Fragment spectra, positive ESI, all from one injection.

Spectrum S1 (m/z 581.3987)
95.0855		21 (C7H11+)
105.0700		13 (C8H9+)
107.0855		12 (C8H11+)
119.0855		23 (C9H11+)
121.1013		11
133.0648		100 (C9H9O+)
133.1011		17 (C10H13+)
137.0962		13 (C9H13O+)
139.1118		18 (C9H15O+)
145.1015		21 (C11H13+)
147.1169		17 (C11H15+)
157.1011		20 (C12H13+)
159.1169		15 (C12H15+)
171.1167		13 (C13H15+)
173.1324		12 (C13H17+)
185.1326		13 (C14H17+)
191.1430		11 (C13H19O+)
203.1431		61 (C14H19O+)
ID: C40H53O3+; most likely C40H52O3 as [M+H]+. No structure assigned. Likely class: Prenol lipids. It comes off at 9.3 min.
Chance of each structure for C40H52O3 [M+H]+: Phoenicoxanthin, CC(C=CC=C(C)C=CC1=C(C)C(=O)CCC1(C)C)=CC=CC=C(C)C=CC=C(C)C=CC1=C(C)C(=O)C(O)CC1(C)C 0.15; none of these 0.85

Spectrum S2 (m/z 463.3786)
81.0701		18 (C6H9+)
83.0858		23 (C6H11+)
85.1012		17 (C6H13+)
95.0856		18 (C7H11+)
97.1013		17 (C7H13+)
109.1011		13 (C8H13+)
123.0803		13 (C8H11O+)
125.0597		16 (C7H9O2+)
127.0754		41 (C7H11O2+)
139.0754		82 (C8H11O2+)
151.0754		14 (C9H11O2+)
198.1039		19 (C14H14O+•)
213.1273		41 (C15H17O+)
319.2995		19 (C22H39O+ (loss of C7H12O3))
347.3313		13 (C24H43O+ (loss of C5H8O3))
417.3740		30 (C28H49O2+ (loss of CH2O2))
445.3676		100 (C29H49O3+ (loss of H2O))
463.3764		91 (precursor)
ID: Composition C29H51O4+; not identified further. It comes off at 9.3 min.

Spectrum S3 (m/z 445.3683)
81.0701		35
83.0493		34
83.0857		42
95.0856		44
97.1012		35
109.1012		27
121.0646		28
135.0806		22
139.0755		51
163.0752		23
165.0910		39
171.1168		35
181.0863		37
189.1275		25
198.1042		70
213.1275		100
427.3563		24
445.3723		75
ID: Unknown. It comes off at 9.4 min.

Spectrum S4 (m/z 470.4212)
79.0545		16 (C6H7+)
81.0701		54 (C6H9+)
83.0495		14 (C5H7O+)
83.0857		23 (C6H11+)
85.0650		51 (C5H9O+)
93.0700		22 (C7H9+)
95.0857		54 (C7H11+)
97.1015		23 (C7H13+)
107.0856		23 (C8H11+)
109.1013		37 (C8H13+)
121.1012		32
123.1171		18 (C9H15+)
135.1170		24 (C10H15+)
149.1322		18 (C11H17+)
333.3162		32
399.3611		16 (C28H47O+ (loss of H9NO3))
417.3734		100 (C28H49O2+ (loss of 2 H2O + NH3))
435.3833		55 (C28H51O3+ (loss of H2O + NH3))
ID: Composition C28H56NO4+; not identified further. It comes off at 9.4 min.

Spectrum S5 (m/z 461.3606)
81.0701		82 (C6H9+)
83.0857		44 (C6H11+)
85.1014		24 (C6H13+)
93.0700		19 (C7H9+)
95.0856		62 (C7H11+)
97.1012		36 (C7H13+)
109.1012		44 (C8H13+)
111.1170		28 (C8H15+)
121.1013		26
123.1168		21 (C9H15+)
127.0391		53 (C6H7O3+)
135.1167		18 (C10H15+)
137.0597		96 (C8H9O2+)
163.1484		17 (C12H19+)
173.0961		44 (C12H13O+)
183.0651		73 (C9H11O4+)
401.3418		100 (C27H45O2+ (loss of C2H4O2))
419.3527		28 (C27H47O3+ (loss of C2H2O))
ID: Composition C29H49O4+; not identified further. It comes off at 9.4 min.

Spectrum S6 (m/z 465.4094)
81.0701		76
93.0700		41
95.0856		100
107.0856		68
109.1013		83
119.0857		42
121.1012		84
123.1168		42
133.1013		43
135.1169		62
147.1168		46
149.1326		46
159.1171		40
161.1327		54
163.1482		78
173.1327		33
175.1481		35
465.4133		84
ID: Unassigned. It comes off at 9.4 min.

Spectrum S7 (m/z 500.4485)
81.0701		86 (C6H9+)
93.0701		67 (C7H9+)
95.0857		100 (C7H11+)
105.0700		42 (C8H9+)
107.0857		82 (C8H11+)
109.1014		91 (C8H13+)
119.0857		56 (C9H11+)
121.1013		92
123.1169		43 (C9H15+)
133.1013		56 (C10H13+)
135.1169		76 (C10H15+)
147.1169		53 (C11H15+)
149.1328		46 (C11H17+)
159.1170		32 (C12H15+)
161.1327		45 (C12H17+)
163.1483		38 (C12H19+)
175.1484		31 (C13H19+)
189.1640		32 (C14H21+)
ID: C33H58NO2+; most likely C33H54O2 as [M+NH4]+. No structure assigned. Likely class: Prenol lipids. It comes off at 9.6 min.

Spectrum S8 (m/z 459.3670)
79.0545		19 (C6H7+)
81.0702		100 (C6H9+)
83.0858		17 (C6H11+)
93.0702		41 (C7H9+)
95.0857		95 (C7H11+)
105.0701		22 (C8H9+)
107.0858		59 (C8H11+)
109.1014		83 (C8H13+)
119.0855		32 (C9H11+)
121.1015		45
123.1171		66 (C9H15+)
133.1015		19 (C10H13+)
135.1170		45 (C10H15+)
147.1169		29 (C11H15+)
149.1329		54 (C11H17+)
161.1327		21 (C12H17+)
177.1644		16 (C13H21+)
203.1798		16 (C15H23+)
ID: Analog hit: Protopanaxadiol | CC(C)=CCCC(C)(O)C1CCC2(C)C1C(O)CC1C3(C)CCC(O)C(C)(C)C3CCC12C | [M+H-H2O]+ | delta +15.9772 | +S -O. That gives C30H51OS+. Treat the relationship as a lead only. It comes off at 9.6 min.

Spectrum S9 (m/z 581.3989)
93.0699		29 (C7H9+)
95.0857		62 (C7H11+)
105.0701		32 (C8H9+)
107.0856		35 (C8H11+)
109.1014		32 (C8H13+)
119.0855		42 (C9H11+)
121.1014		44
123.1171		33 (C9H15+)
133.0651		100 (C9H9O+)
133.1015		35 (C10H13+)
145.1015		30 (C11H13+)
147.1168		33 (C11H15+)
157.1014		32 (C12H13+)
159.1171		29 (C12H15+)
191.1433		36 (C13H19O+)
197.1331		30 (C15H17+)
203.1433		59 (C14H19O+)
285.2205		29 (C20H29O+)
ID: C40H53O3+; most likely C40H52O3 as [M+H]+. No structure assigned. Likely class: Prenol lipids. It comes off at 9.6 min.
Chance of each structure for C40H52O3 [M+H]+: Phoenicoxanthin, CC(C=CC=C(C)C=CC1=C(C)C(=O)CCC1(C)C)=CC=CC=C(C)C=CC=C(C)C=CC1=C(C)C(=O)C(O)CC1(C)C 0.15; none of these 0.85

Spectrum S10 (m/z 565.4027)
81.0702		28 (C6H9+)
93.0701		26 (C7H9+)
95.0859		41 (C7H11+)
105.0697		33 (C8H9+)
107.0856		41 (C8H11+)
109.1013		30 (C8H13+)
119.0858		37 (C9H11+)
121.1013		29
123.1169		27
133.0649		100 (C9H9O+)
133.1013		33 (C10H13+)
145.1015		36 (C11H13+)
147.1173		32 (C11H15+)
157.1014		29 (C12H13+)
159.1168		24 (C12H15+)
191.1434		24 (C13H19O+)
203.1439		53 (C14H19O+)
565.4027		54 (precursor)
ID: Formula C40H52O2, ion [M+H]+. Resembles Canthaxanthin (Euglenanone) (CC1(C)CCC(=O)C(C)=C1C=CC(C)=CC=CC(C)=CC=CC=C(C)C=CC=C(C)C=CC1=C(C)C(=O)CCC1(C)C) but not peak for peak; possibly an isomer. Belongs to Prenol lipids. It comes off at 9.6 min.

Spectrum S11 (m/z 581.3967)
81.0700		16 (C6H9+)
93.0699		15 (C7H9+)
95.0856		20 (C7H11+)
105.0699		16 (C8H9+)
107.0857		15 (C8H11+)
119.0857		28 (C9H11+)
121.1013		18
133.0649		100 (C9H9O+)
133.1014		20 (C10H13+)
137.0963		14 (C9H13O+)
139.1119		15 (C9H15O+)
145.1017		19 (C11H13+)
147.1170		18 (C11H15+)
157.1016		22 (C12H13+)
163.1122		14 (C11H15O+)
185.1327		17 (C14H17+)
197.1325		15 (C15H17+)
203.1435		50 (C14H19O+)
ID: C40H53O3+; most likely C40H52O3 as [M+H]+. No structure assigned. Likely class: Prenol lipids. It comes off at 9.6 min.
Chance of each structure for C40H52O3 [M+H]+: Phoenicoxanthin, CC(C=CC=C(C)C=CC1=C(C)C(=O)CCC1(C)C)=CC=CC=C(C)C=CC=C(C)C=CC1=C(C)C(=O)C(O)CC1(C)C 0.15; none of these 0.85

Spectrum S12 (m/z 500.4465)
81.0701		100 (C6H9+)
93.0700		40 (C7H9+)
95.0856		69 (C7H11+)
105.0700		21 (C8H9+)
107.0856		44 (C8H11+)
109.1013		46 (C8H13+)
119.0856		25 (C9H11+)
121.1012		50
123.1168		29 (C9H15+)
133.1013		32 (C10H13+)
135.1169		31 (C10H15+)
137.1326		20 (C10H17+)
145.1012		19 (C11H13+)
147.1169		30 (C11H15+)
149.1328		20 (C11H17+)
159.1170		26 (C12H15+)
161.1326		25 (C12H17+)
173.1326		19 (C13H17+)
ID: C33H58NO2+; most likely C33H54O2 as [M+NH4]+. No structure assigned. Likely class: Prenol lipids. It comes off at 9.7 min.

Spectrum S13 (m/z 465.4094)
81.0701		100 (C6H9+)
83.0857		22 (C6H11+)
93.0702		31 (C7H9+)
95.0856		77 (C7H11+)
107.0857		43 (C8H11+)
109.1011		55 (C8H13+)
119.0856		24 (C9H11+)
121.1011		53
123.1169		32 (C9H15+)
133.1012		35 (C10H13+)
135.1169		36 (C10H15+)
137.1330		24 (C10H17+)
147.1169		26 (C11H15+)
149.1327		35 (C11H17+)
159.1168		29 (C12H15+)
161.1327		32 (C12H17+)
173.1335		24 (C13H17+)
465.4074		40 (precursor)
ID: Tentative composition C33H53O+. This ion alone may not settle the call. It comes off at 9.7 min.

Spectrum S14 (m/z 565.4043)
81.0701		46 (C6H9+)
93.0701		29 (C7H9+)
95.0856		55 (C7H11+)
107.0856		39 (C8H11+)
119.0856		58 (C9H11+)
121.1015		45
123.1171		40
133.0648		100 (C9H9O+)
133.1014		45 (C10H13+)
139.1121		28 (C9H15O+)
145.1010		41 (C11H13+)
147.1167		32 (C11H15+)
157.1017		42 (C12H13+)
159.1176		28 (C12H15+)
203.1434		51 (C14H19O+)
209.1324		28 (C16H17+)
217.1589		32
565.4024		54 (precursor)
ID: C40H52O2, [M+H]+: Canthaxanthin (Euglenanone) or an isomer (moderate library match). CC(C=CC=C(C)C=CC1=C(C)C(=O)CCC1(C)C)=CC=CC=C(C)C=CC=C(C)C=CC1=C(C)C(=O)CCC1(C)C. Belongs to Prenol lipids. It comes off at 9.7 min.

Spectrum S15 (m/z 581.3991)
93.0699		17 (C7H9+)
95.0856		19 (C7H11+)
105.0700		20 (C8H9+)
107.0855		18 (C8H11+)
119.0856		37 (C9H11+)
133.0648		100 (C9H9O+)
133.1012		28 (C10H13+)
143.0856		16 (C11H11+)
145.1013		34 (C11H13+)
147.1168		20 (C11H15+)
157.1013		30 (C12H13+)
159.1170		18 (C12H15+)
163.1118		24 (C11H15O+)
171.1169		19 (C13H15+)
177.1274		30
203.1431		51 (C14H19O+)
205.1224		36
209.1326		22 (C16H17+)
ID: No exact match. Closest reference: Canthaxanthin (Euglenanone), CC(C=CC=C(C)C=CC1=C(C)C(=O)CCC1(C)C)=CC=CC=C(C)C=CC=C(C)C=CC1=C(C)C(=O)CCC1(C)C ([M+H]+ 565.4040), shifted by +15.9949 (+O). So [M+H]+ of C40H52O3. Probably an extra oxygen (hydroxylated or oxidized form); the site is not known. Treat the relationship as a lead only. It comes off at 9.8 min.

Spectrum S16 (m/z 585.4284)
81.0700		10 (C6H9+)
93.0700		8 (C7H9+)
95.0856		10 (C7H11+)
105.0698		8 (C8H9+)
107.0856		9 (C8H11+)
109.1013		100 (C8H13+)
119.0857		13 (C9H11+)
121.1013		10
127.1119		11 (C8H15O+)
133.0650		15 (C9H9O+)
133.1012		8 (C10H13+)
145.1012		13 (C11H13+)
147.1168		9 (C11H15+)
157.1015		11 (C12H13+)
165.1278		8 (C11H17O+)
203.1431		8 (C14H19O+)
205.1590		46 (C14H21O+)
221.1541		11 (C14H21O2+)
ID: Composition C40H57O3+; not identified further. Likely class: Prenol lipids. It comes off at 9.8 min.

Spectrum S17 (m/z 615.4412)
81.0701		27 (C6H9+)
93.0701		18 (C7H9+)
95.0856		34 (C7H11+)
105.0701		17 (C8H9+)
107.0856		35 (C8H11+)
109.1013		100 (C8H13+)
119.0855		26 (C9H11+)
121.1013		34
123.1168		21 (C9H15+)
133.1014		18 (C10H13+)
135.1169		15 (C10H15+)
145.1017		22 (C11H13+)
147.1165		21 (C11H15+)
157.1013		17 (C12H13+)
159.1167		14 (C12H15+)
165.1273		27 (C11H17O+)
171.1173		13 (C13H15+)
175.1478		14 (C13H19+)
ID: Formula C41H58O4 ([M+H]+), rings plus double bonds: 13. No structure assigned. It comes off at 9.8 min.

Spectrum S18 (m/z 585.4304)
81.0701		6 (C6H9+)
93.0701		7 (C7H9+)
95.0856		11 (C7H11+)
105.0701		6 (C8H9+)
107.0856		8 (C8H11+)
109.1013		100 (C8H13+)
119.0856		10 (C9H11+)
121.1015		9
127.1119		11 (C8H15O+)
133.1015		6 (C10H13+)
135.0809		9 (C9H11O+)
145.1012		8 (C11H13+)
147.1171		7 (C11H15+)
157.1012		7 (C12H13+)
165.1275		7 (C11H17O+)
191.1427		7 (C13H19O+)
205.1590		51 (C14H21O+)
221.1537		9 (C14H21O2+)
ID: Composition C40H57O3+; not identified further. Likely class: Prenol lipids. It comes off at 9.8 min.

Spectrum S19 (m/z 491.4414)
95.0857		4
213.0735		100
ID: Unknown. It comes off at 9.8 min.

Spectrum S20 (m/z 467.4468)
81.0702		53 (C6H9+)
83.0857		38 (C6H11+)
93.0700		15 (C7H9+)
95.0856		68 (C7H11+)
97.1014		36 (C7H13+)
107.0856		22 (C8H11+)
109.1013		57 (C8H13+)
111.1169		19 (C8H15+)
121.1012		32
123.1169		18 (C9H15+)
127.1120		37 (C8H15O+)
135.1170		31 (C10H15+)
141.1275		34 (C9H17O+)
149.1323		15 (C11H17+)
335.3316		23 (C23H43O+ (loss of C7H16O2))
413.4138		39 (C30H53+ (loss of 3 H2O))
431.4253		100 (C30H55O+ (loss of 2 H2O))
449.4359		72 (C30H57O2+ (loss of H2O))
ID: C30H59O3+; most likely C30H58O3 as [M+H]+. No structure assigned. Likely class: Fatty Acyls. It comes off at 9.9 min.

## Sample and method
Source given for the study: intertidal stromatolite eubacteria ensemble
Mass spectrometer: Q Exactive
Preparation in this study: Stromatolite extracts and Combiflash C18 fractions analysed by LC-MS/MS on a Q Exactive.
Setting: intertidal pool
Data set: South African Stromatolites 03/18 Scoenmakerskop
